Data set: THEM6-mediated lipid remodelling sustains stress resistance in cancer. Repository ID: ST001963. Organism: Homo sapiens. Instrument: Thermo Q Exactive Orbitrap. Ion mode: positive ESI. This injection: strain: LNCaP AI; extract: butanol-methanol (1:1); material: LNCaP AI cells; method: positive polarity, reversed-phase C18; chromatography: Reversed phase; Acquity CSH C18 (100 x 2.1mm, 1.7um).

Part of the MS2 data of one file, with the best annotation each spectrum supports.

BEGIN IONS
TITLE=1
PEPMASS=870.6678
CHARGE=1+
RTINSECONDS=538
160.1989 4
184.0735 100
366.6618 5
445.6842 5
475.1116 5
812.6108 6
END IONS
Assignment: No confident match or formula.

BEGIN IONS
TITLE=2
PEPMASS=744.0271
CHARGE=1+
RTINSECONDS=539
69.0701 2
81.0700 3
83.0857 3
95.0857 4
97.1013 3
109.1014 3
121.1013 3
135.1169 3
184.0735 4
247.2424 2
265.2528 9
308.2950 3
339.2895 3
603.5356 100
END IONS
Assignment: Unknown.

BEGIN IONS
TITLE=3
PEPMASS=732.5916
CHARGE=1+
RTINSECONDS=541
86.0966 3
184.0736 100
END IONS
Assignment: C41H83NO7P+; most likely C41H82NO7P as [M+H]+. No structure assigned. Confidence 0.99.
Assigned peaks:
184.0736: C5H15NO4P+

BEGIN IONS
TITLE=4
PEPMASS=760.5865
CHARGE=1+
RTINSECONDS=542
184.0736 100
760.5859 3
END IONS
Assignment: C42H83NO8P+; most likely C42H82NO8P as [M+H]+. No structure assigned. Likely class: Glycerophospholipids. Confidence 0.94.
Assigned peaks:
184.0736: C5H15NO4P+
760.5859: precursor

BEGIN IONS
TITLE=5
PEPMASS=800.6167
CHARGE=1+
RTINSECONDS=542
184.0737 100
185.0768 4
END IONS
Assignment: Ion formula C45H87NO8P+; adduct and structure open. Confidence 0.97.
Assigned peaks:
184.0737: C5H15NO4P+

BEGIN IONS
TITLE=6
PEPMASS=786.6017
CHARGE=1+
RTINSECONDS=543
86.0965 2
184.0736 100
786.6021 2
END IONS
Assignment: Ion formula C44H85NO8P+; adduct and structure open. Likely class: Glycerophospholipids. Confidence 1.00.
Assigned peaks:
184.0736: C5H15NO4P+
786.6021: precursor

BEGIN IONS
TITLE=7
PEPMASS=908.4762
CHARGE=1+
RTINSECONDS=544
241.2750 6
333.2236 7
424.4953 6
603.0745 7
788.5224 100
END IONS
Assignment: Unknown.

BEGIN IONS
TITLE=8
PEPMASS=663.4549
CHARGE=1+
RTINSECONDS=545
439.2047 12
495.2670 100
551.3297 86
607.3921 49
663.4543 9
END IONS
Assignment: [M+H]+ of Tris(2,4-di-tert-butylphenyl)phosphate (C42H63O4P); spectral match. CC(C)(C)c1ccc(OP(=O)(Oc2ccc(C(C)(C)C)cc2C(C)(C)C)Oc2ccc(C(C)(C)C)cc2C(C)(C)C)c(C(C)(C)C)c1.
Assigned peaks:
439.2047: C26H32O4P+
495.2670: C30H40O4P+
551.3297: C34H48O4P+
607.3921: C38H56O4P+ (C4H8 lost)
663.4543: precursor

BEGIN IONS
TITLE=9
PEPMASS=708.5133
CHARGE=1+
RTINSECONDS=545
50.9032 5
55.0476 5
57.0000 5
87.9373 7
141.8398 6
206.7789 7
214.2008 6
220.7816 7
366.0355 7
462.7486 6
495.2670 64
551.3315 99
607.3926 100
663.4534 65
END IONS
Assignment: No confident match or formula.

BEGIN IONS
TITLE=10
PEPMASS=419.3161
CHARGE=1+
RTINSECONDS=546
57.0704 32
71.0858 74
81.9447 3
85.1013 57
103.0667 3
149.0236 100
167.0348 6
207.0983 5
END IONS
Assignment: Formula only (level 4): ion C26H43O4+; adduct uncertain.
Assigned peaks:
57.0704: C4H9+
71.0858: C5H11+
85.1013: C6H13+
149.0236: C8H5O3+
167.0348: C8H7O4+

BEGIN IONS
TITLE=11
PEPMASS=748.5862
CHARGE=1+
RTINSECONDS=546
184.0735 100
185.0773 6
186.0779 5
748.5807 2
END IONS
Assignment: C41H83NO8P+; most likely C41H82NO8P as [M+H]+. No structure assigned. Confidence 0.96.
Assigned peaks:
184.0735: C5H15NO4P+
748.5807: precursor

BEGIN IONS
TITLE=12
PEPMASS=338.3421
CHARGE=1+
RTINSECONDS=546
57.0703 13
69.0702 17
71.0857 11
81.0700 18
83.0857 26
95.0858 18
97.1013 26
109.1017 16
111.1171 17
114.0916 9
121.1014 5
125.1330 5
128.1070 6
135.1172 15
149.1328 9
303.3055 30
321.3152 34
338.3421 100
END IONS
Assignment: C22H43NO, seen as [M+H]+: FA 22:1 amide.
Assigned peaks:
57.0703: C4H9+
69.0702: C5H9+
71.0857: C5H11+
81.0700: C6H9+
83.0857: C6H11+
95.0858: C7H11+
97.1013: C7H13+
109.1017: C8H13+
111.1171: C8H15+
114.0916: C6H12NO+
121.1014: C9H13+
125.1330: C9H17+
128.1070: C7H14NO+
135.1172: C10H15+
149.1328: C11H17+
303.3055: C22H39+ (H2O + NH3 lost)
321.3152: C22H41O+ (NH3 lost)
338.3421: precursor

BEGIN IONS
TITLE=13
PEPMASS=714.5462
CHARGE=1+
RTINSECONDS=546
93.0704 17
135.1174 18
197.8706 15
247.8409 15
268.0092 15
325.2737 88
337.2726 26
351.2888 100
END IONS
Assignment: Ion formula C40H77NO7P+; adduct and structure open. Confidence 1.00.
Assigned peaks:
93.0704: C7H9+
135.1174: C10H15+
325.2737: C20H37O3+
337.2726: C21H37O3+
351.2888: C22H39O3+

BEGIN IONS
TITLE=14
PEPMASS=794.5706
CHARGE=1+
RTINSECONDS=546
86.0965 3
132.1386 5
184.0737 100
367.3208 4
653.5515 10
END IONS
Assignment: Ion formula C45H81NO8P+; adduct and structure open. Confidence 0.99.
Assigned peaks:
132.1386: C7H18NO+
184.0737: C5H15NO4P+
653.5515: C43H73O4+

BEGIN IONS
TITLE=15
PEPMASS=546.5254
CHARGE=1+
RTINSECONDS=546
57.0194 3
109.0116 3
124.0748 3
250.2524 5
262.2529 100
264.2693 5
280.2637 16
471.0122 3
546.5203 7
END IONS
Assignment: Ion formula C36H68NO2+; adduct and structure open. Confidence 1.00.
Assigned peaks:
250.2524: C17H32N+
262.2529: C18H32N+
264.2693: C18H34N+
280.2637: C18H34NO+
546.5203: precursor

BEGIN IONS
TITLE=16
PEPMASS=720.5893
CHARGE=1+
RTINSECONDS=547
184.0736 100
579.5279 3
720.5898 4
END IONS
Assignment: Lipid: PC O-32:0 (C40H82NO7P, [M+H]+).
Assigned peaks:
184.0736: C5H15NO4P+
720.5898: precursor

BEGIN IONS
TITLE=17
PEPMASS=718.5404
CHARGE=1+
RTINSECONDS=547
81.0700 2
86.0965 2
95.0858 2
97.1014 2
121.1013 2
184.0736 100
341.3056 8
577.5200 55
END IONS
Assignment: Ion formula C39H77NO8P+; adduct and structure open. Likely class: Glycerophospholipids. Confidence 1.00.
Assigned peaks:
184.0736: C5H15NO4P+
341.3056: C21H41O3+
577.5200: C37H69O4+

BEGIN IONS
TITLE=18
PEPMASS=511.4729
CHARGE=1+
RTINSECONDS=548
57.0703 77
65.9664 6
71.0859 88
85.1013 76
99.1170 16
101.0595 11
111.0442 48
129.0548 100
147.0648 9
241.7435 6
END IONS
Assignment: Ion formula C32H63O4+; adduct and structure open. Likely class: Fatty Acyls. Confidence 0.98.
Assigned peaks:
57.0703: C4H9+
71.0859: C5H11+
85.1013: C6H13+
99.1170: C7H15+
101.0595: C5H9O2+
111.0442: C6H7O2+
129.0548: C6H9O3+
147.0648: C6H11O4+

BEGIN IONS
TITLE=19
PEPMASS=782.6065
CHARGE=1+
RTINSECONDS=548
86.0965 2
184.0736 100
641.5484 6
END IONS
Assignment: Ion formula C45H85NO7P+; adduct and structure open. Likely class: Glycerophospholipids. Confidence 0.98.
Assigned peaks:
184.0736: C5H15NO4P+
641.5484: C42H73O4+

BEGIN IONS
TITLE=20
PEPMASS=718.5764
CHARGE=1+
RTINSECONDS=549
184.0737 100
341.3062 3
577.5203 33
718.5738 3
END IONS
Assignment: Lipid: PC O-32:1 (C40H80NO7P, [M+H]+).
Assigned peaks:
184.0737: C5H15NO4P+
577.5203: C37H69O4+
718.5738: precursor

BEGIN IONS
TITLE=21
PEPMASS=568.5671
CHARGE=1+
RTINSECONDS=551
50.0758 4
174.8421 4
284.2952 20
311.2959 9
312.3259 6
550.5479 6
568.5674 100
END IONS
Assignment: Ion formula C36H74NO3+; adduct and structure open. Confidence 0.99.
Assigned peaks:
284.2952: C18H38NO+
311.2959: C20H39O2+
312.3259: C20H42NO+
568.5674: precursor

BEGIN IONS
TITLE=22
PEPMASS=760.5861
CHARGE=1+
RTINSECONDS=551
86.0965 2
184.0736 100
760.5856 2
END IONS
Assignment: C42H83NO8P+; most likely C42H82NO8P as [M+H]+. No structure assigned. Confidence 0.92.
Assigned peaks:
184.0736: C5H15NO4P+
760.5856: precursor

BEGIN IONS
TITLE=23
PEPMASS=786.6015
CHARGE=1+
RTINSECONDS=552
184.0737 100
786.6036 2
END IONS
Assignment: Ion formula C44H85NO8P+; adduct and structure open. Likely class: Glycerophospholipids. Confidence 1.00.
Assigned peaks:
184.0737: C5H15NO4P+
786.6036: precursor

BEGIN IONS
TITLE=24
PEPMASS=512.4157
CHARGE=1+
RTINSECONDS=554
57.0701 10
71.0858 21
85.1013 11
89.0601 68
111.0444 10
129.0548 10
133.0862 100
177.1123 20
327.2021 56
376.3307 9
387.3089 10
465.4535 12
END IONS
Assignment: C26H58NO8+; most likely C26H54O8 as [M+NH4]+. No structure assigned. Confidence 0.93.
Structure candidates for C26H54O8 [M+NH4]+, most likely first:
Dodecylheptaglycol, CCCCCCCCCCCCOCCOCCOCCOCCOCCOCCOCCO (0.30)
CCCCCCCCCCC(C)OCCOCCOCCOCCOCCOCCOCCO (in silico) (0.05)
none of these (0.65)
Assigned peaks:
57.0701: C4H9+
71.0858: C5H11+
85.1013: C6H13+
89.0601: C4H9O2+
111.0444: C6H7O2+
129.0548: C6H9O3+
133.0862: C6H13O3+
177.1123: C8H17O4+
327.2021: C14H31O8+

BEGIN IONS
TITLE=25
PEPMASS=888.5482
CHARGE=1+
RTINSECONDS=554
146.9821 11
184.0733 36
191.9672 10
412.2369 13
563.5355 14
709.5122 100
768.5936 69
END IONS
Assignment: No confident match or formula.

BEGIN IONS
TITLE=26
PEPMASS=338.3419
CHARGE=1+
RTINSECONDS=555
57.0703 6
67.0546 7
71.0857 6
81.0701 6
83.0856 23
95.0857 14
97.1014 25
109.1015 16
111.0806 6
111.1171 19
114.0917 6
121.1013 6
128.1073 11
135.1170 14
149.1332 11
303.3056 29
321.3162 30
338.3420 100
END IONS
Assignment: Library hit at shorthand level: FA 22:1 amide | C22H43NO | [M+H]+.
Assigned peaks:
57.0703: C4H9+
67.0546: C5H7+
71.0857: C5H11+
81.0701: C6H9+
83.0856: C6H11+
95.0857: C7H11+
97.1014: C7H13+
109.1015: C8H13+
111.0806: C7H11O+
111.1171: C8H15+
114.0917: C6H12NO+
121.1013: C9H13+
128.1073: C7H14NO+
135.1170: C10H15+
149.1332: C11H17+
303.3056: C22H39+ (H2O + NH3 lost)
321.3162: C22H41O+ (NH3 lost)
338.3420: precursor

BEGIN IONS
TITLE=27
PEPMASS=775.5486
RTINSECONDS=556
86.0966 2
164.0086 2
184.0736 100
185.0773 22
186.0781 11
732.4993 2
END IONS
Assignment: No confident match or formula.

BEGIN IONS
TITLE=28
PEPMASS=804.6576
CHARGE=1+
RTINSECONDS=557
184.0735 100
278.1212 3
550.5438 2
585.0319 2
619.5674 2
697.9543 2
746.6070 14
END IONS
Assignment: No confident match or formula.

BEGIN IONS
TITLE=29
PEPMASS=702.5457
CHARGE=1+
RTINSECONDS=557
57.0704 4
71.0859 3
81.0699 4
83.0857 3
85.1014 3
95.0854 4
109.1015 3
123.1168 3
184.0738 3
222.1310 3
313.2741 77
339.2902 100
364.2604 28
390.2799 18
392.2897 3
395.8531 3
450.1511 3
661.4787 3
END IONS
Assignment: Ion formula C39H77NO7P+; adduct and structure open. Confidence 0.99.
Assigned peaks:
81.0699: C6H9+
95.0854: C7H11+
313.2741: C19H37O3+
339.2902: C21H39O3+
364.2604: C18H39NO4P+
